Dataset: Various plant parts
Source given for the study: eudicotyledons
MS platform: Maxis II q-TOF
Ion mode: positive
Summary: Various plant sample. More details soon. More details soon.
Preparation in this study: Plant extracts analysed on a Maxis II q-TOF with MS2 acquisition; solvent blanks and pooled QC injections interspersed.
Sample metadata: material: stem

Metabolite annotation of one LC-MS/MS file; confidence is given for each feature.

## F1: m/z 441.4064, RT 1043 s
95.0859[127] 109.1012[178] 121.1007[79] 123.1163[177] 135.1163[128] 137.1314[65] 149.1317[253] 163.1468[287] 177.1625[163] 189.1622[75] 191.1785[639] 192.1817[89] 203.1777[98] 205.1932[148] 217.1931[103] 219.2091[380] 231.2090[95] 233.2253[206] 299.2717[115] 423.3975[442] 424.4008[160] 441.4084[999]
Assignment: The ion is C31H53O+. Likely class: Prenol lipids. Estimated probability 1.00.

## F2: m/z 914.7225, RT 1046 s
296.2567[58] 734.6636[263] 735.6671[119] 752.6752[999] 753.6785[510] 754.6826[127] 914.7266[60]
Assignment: The ion is C57H97NNaO6+. This ion alone may not settle the call. Estimated probability 0.92.

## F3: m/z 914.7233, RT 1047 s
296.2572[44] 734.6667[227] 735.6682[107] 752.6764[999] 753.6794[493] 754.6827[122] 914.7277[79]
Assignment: The ion is C57H97NNaO6+. This ion alone may not settle the call. Estimated probability 0.90.
